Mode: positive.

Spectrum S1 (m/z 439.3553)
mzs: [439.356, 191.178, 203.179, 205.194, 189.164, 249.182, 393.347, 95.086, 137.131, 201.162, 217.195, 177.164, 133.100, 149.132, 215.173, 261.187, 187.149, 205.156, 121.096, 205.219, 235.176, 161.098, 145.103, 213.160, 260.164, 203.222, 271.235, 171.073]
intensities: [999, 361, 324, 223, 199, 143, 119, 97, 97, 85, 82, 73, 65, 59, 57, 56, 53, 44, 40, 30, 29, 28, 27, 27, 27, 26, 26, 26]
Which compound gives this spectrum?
Ion formula C30H47O2+; adduct and structure open. Class: Prenol lipids. Estimated probability 1.00. Elutes at 424 s.
Annotated peaks: 439.356 = C30H47O2+ precursor; 393.347 = C29H45+ (loss of CH2O2); 249.182 = C16H25O2+; 217.195 = C16H25+; 205.194 = C15H25+; 205.156 = C14H21O+; 203.179 = C15H23+; 201.162 = C15H21+; 191.178 = C14H23+; 189.164 = C14H21+; 187.149 = C14H19+; 177.164 = C13H21+; 149.132 = C11H17+; 137.131 = C10H17+; 133.100 = C10H13+; 95.086 = C7H11+

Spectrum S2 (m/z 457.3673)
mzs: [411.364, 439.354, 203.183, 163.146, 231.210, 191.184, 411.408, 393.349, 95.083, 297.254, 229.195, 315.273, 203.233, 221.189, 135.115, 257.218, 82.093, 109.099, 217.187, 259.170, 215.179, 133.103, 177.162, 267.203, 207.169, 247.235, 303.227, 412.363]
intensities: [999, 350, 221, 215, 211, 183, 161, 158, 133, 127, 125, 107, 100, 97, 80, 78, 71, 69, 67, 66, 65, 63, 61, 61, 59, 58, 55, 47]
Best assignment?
C30H49O3+; most likely C30H48O3 as [M+H]+. No structure assigned. Estimated probability 0.91. Elutes at 424 s.
Annotated peaks: 439.354 = C30H47O2+ (loss of H2O); 411.364 = C29H47O+ (loss of CH2O2); 393.349 = C29H45+ (loss of CH2O2 + H2O); 297.254 = C22H33+; 259.170 = C17H23O2+; 231.210 = C17H27+; 229.195 = C17H25+; 221.189 = C15H25O+; 215.179 = C16H23+; 177.162 = C13H21+; 135.115 = C10H15+
Ranked candidates for C30H48O3 [M+H]+: Oleanolic acid, CC1(C)CCC2(C(=O)O)CCC3(C)C(=CCC4C5(C)CCC(O)C(C)(C)C5CCC43C)C2C1 0.26; Ursolic acid, CC1CCC2(C(=O)O)CCC3(C)C(=CCC4C5(C)CCC(O)C(C)(C)C5CCC43C)C2C1C 0.12; Betulinic Acid, C=C(C)C1CCC2(C(=O)O)CCC3(C)C(CCC4C5(C)CCC(O)C(C)(C)C5CCC43C)C12 0.10; 28-oxoallobetulin, CC1(C)CCC23CCC4(C)C(CCC5C6(C)CCC(O)C(C)(C)C6CCC54C)C2C1OC3=O 0.07; CC1C(=O)CCC2C1(C)CCC1C2(C)CCC2(C)C3CC(C)(C)CCC3(C(=O)O)CCC12C 0.05; not listed 0.40

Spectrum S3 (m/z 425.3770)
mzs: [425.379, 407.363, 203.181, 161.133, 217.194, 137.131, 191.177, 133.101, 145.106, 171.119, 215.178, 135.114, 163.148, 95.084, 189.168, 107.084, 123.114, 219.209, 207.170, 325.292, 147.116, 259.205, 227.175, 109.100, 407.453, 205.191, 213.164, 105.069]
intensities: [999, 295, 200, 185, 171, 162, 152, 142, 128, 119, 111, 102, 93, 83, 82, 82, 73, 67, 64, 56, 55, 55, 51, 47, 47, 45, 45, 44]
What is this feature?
Ion formula C30H49O+; adduct and structure open. Estimated probability 1.00. Elutes at 431 s.
Annotated peaks: 425.379 = C30H49O+ precursor; 407.363 = C30H47+ (loss of H2O); 259.205 = C18H27O+; 219.209 = C16H27+; 217.194 = C16H25+; 215.178 = C16H23+; 213.164 = C16H21+; 203.181 = C15H23+; 191.177 = C14H23+; 163.148 = C12H19+; 161.133 = C12H17+; 147.116 = C11H15+; 137.131 = C10H17+; 133.101 = C10H13+; 109.100 = C8H13+; 107.084 = C8H11+; 105.069 = C8H9+; 95.084 = C7H11+

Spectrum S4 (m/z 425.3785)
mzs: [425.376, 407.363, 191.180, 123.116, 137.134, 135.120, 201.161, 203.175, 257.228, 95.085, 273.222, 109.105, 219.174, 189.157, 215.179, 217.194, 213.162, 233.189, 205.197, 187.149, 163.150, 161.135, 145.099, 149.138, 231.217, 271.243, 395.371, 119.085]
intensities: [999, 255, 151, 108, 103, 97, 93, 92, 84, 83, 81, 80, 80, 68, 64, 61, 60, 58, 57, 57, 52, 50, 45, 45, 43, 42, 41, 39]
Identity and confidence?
Ion formula C30H49O+; adduct and structure open. Estimated probability 1.00. Elutes at 433 s.
Annotated peaks: 425.376 = C30H49O+ precursor; 407.363 = C30H47+ (loss of H2O); 273.222 = C19H29O+; 271.243 = C20H31+; 257.228 = C19H29+; 233.189 = C16H25O+; 219.174 = C15H23O+; 217.194 = C16H25+; 215.179 = C16H23+; 213.162 = C16H21+; 191.180 = C14H23+; 187.149 = C14H19+; 123.116 = C9H15+; 119.085 = C9H11+; 95.085 = C7H11+

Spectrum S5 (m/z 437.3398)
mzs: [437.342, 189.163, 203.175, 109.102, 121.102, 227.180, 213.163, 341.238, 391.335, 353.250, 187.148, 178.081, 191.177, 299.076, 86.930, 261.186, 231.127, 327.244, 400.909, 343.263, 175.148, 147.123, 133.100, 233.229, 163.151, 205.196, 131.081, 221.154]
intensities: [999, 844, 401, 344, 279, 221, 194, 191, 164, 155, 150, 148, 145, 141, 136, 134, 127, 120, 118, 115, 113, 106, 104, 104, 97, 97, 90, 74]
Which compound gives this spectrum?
Ion formula C30H45O2+; adduct and structure open. Estimated probability 0.98. Elutes at 439 s.
Annotated peaks: 437.342 = C30H45O2+ precursor; 391.335 = C29H43+ (loss of CH2O2); 353.250 = C24H33O2+ (loss of C6H12); 343.263 = C23H35O2+ (loss of C7H10); 261.186 = C17H25O2+; 227.180 = C17H23+; 221.154 = C14H21O2+; 213.163 = C16H21+; 205.196 = C15H25+; 189.163 = C14H21+; 187.148 = C14H19+; 175.148 = C13H19+; 133.100 = C10H13+; 121.102 = C9H13+; 109.102 = C8H13+

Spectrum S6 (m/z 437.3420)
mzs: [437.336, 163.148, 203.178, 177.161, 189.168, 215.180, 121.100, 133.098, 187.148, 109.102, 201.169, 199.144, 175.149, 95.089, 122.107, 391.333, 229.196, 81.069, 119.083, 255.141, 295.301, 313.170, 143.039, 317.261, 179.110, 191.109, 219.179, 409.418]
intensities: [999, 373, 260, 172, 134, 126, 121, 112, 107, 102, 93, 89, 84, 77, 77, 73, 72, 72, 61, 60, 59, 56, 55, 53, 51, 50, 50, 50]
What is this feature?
Ion formula C30H45O2+; adduct and structure open. Estimated probability 0.99. Elutes at 443 s.
Annotated peaks: 437.336 = C30H45O2+ precursor; 391.333 = C29H43+ (loss of CH2O2); 295.301 = C20H39O+; 229.196 = C17H25+; 215.180 = C16H23+; 203.178 = C15H23+; 187.148 = C14H19+; 175.149 = C13H19+; 163.148 = C12H19+; 121.100 = C9H13+; 109.102 = C8H13+; 81.069 = C6H9+

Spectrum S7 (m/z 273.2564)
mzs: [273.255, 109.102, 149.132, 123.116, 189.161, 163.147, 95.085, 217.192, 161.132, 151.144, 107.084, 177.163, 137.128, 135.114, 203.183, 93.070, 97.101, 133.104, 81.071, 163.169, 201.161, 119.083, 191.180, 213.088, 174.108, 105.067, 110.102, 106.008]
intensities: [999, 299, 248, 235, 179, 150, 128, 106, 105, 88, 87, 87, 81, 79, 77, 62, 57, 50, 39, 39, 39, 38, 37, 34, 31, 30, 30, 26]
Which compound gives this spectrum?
Ion formula C20H33+; adduct and structure open. Estimated probability 1.00. Elutes at 445 s.
Annotated peaks: 273.255 = C20H33+ precursor; 201.161 = C15H21+ (loss of C5H12); 191.180 = C14H23+ (loss of C6H10); 177.163 = C13H21+ (loss of C7H12); 163.147 = C12H19+; 161.132 = C12H17+; 149.132 = C11H17+; 123.116 = C9H15+; 109.102 = C8H13+; 107.084 = C8H11+; 97.101 = C7H13+; 95.085 = C7H11+; 93.070 = C7H9+; 81.071 = C6H9+

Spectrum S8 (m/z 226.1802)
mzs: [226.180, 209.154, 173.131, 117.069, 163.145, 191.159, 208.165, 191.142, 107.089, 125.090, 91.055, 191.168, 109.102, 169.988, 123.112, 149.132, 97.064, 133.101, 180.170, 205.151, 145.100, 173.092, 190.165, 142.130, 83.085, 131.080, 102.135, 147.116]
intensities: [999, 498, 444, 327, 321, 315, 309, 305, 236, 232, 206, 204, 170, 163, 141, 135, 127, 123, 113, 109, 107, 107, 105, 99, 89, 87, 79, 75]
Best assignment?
Ion formula C13H24NO2+; adduct and structure open. Estimated probability 0.98. Elutes at 453 s.
Annotated peaks: 226.180 = C13H24NO2+ precursor; 209.154 = C13H21O2+ (loss of NH3); 191.142 = C13H19O+ (loss of H2O + NH3); 173.131 = C13H17+ (loss of 2 H2O + NH3); 149.132 = C11H17+ (loss of C2H7NO2); 147.116 = C11H15+ (loss of C2H9NO2); 145.100 = C11H13+ (loss of C2H11NO2); 133.101 = C10H13+ (loss of C3H11NO2); 117.069 = C9H9+; 109.102 = C8H13+; 97.064 = C6H9O+; 91.055 = C7H7+; 83.085 = C6H11+

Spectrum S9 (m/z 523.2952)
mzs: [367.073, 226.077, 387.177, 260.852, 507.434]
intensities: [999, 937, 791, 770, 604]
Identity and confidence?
No annotation. Elutes at 471 s.

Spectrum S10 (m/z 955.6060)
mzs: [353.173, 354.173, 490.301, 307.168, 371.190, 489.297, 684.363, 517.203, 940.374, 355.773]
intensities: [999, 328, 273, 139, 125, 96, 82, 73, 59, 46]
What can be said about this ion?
Unknown. Elutes at 485 s.

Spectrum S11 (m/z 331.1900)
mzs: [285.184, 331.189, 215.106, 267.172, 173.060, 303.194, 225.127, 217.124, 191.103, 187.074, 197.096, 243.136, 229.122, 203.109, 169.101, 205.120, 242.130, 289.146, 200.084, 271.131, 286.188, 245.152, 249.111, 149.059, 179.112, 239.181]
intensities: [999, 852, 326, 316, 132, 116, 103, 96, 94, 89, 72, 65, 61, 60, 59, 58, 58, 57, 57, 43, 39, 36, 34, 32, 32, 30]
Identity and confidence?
carnosol, C20H26O4, [M+H]+, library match (level 2). SMILES CC(C)c1cc2c(c(O)c1O)C13CCCC(C)(C)C1CC2OC3=O. Elutes at 486 s.
Annotated peaks: 331.189 = C20H27O4+ precursor; 303.194 = C19H27O3+ (loss of CO); 285.184 = C19H25O2+ (loss of CH2O2); 271.131 = C17H19O3+ (loss of C3H8O); 267.172 = C19H23O+ (loss of CH2O2 + H2O); 249.111 = C14H17O4+ (loss of C6H10); 245.152 = C16H21O2+ (loss of C4H6O2); 243.136 = C16H19O2+ (loss of C4H8O2); 239.181 = C18H23+ (loss of C2H4O4); 229.122 = C15H17O2+; 225.127 = C16H17O+; 217.124 = C14H17O2+; 215.106 = C14H15O2+; 205.120 = C13H17O2+; 197.096 = C14H13O+; 187.074 = C12H11O2+; 173.060 = C11H9O2+; 169.101 = C13H13+; 149.059 = C9H9O2+

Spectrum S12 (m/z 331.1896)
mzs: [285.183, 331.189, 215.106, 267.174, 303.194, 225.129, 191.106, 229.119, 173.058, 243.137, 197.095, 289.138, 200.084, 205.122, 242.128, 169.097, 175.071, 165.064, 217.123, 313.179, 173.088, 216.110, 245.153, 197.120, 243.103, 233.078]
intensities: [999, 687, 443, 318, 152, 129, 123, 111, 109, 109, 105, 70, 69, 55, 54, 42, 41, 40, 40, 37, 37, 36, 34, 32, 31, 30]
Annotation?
[M+H]+ of carnosol (C20H26O4); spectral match. CC(C)c1cc2c(c(O)c1O)C13CCCC(C)(C)C1CC2OC3=O. Elutes at 487 s.
Annotated peaks: 331.189 = C20H27O4+ precursor; 313.179 = C20H25O3+ (loss of H2O); 303.194 = C19H27O3+ (loss of CO); 285.183 = C19H25O2+ (loss of CH2O2); 267.174 = C19H23O+ (loss of CH2O2 + H2O); 245.153 = C16H21O2+ (loss of C4H6O2); 243.137 = C16H19O2+ (loss of C4H8O2); 243.103 = C15H15O3+ (loss of C5H12O); 229.119 = C15H17O2+; 217.123 = C14H17O2+; 215.106 = C14H15O2+; 205.122 = C13H17O2+; 197.095 = C14H13O+; 191.106 = C12H15O2+; 173.058 = C11H9O2+

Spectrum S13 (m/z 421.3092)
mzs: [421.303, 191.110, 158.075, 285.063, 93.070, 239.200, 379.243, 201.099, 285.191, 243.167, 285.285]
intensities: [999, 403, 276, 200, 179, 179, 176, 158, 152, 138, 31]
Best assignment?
No confident match or formula. Elutes at 490 s.

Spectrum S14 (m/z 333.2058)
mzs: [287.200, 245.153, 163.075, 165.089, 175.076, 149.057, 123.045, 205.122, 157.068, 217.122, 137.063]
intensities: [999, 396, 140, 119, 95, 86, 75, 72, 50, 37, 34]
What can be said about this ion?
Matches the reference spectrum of Carnosic acid. Formula C20H28O4, ion [M+H]+, structure CC(C)c1cc2c(c(O)c1O)C1(C(=O)O)CCCC(C)(C)C1CC2. Elutes at 504 s.
Annotated peaks: 287.200 = C19H27O2+ (loss of CH2O2); 245.153 = C16H21O2+ (loss of C4H8O2); 217.122 = C14H17O2+; 205.122 = C13H17O2+; 175.076 = C11H11O2+; 163.075 = C10H11O2+

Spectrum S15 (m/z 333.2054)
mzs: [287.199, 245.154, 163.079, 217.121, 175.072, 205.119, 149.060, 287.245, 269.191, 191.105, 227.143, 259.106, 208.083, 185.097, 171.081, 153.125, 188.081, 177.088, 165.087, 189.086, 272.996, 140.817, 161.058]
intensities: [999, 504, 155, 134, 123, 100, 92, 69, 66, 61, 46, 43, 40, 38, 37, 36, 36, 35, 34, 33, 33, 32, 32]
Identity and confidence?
[M+H]+ of C20H28O4. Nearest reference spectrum Carnosic acid, CC(C)c1cc2c(c(O)c1O)C1(C(=O)O)CCCC(C)(C)C1CC2; the fit is partial, so an isomer is as likely. Elutes at 522 s.
Annotated peaks: 287.199 = C19H27O2+ (loss of CH2O2); 269.191 = C19H25O+ (loss of CH2O2 + H2O); 245.154 = C16H21O2+ (loss of C4H8O2); 217.121 = C14H17O2+; 191.105 = C12H15O2+; 149.060 = C9H9O2+

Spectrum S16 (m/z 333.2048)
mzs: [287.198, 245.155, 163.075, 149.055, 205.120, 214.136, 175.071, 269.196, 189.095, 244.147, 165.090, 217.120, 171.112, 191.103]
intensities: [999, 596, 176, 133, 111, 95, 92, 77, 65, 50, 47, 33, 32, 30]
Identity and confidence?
Neutral formula C20H28O4 ([M+H]+); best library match Carnosic acid, SMILES CC(C)c1cc2c(c(O)c1O)C1(C(=O)O)CCCC(C)(C)C1CC2. Elutes at 526 s.
Annotated peaks: 287.198 = C19H27O2+ (loss of CH2O2); 245.155 = C16H21O2+ (loss of C4H8O2); 217.120 = C14H17O2+; 205.120 = C13H17O2+; 165.090 = C10H13O2+; 163.075 = C10H11O2+

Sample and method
Sample origin: Rosmarinus officinalis
Instrument: Maxis II qTOF
Run details: setting: plant zone 5; material: flower; method: Maxis II qTOF
Project: Rosmarinus officinalis - Rosemary plant - 3D molecular cartography
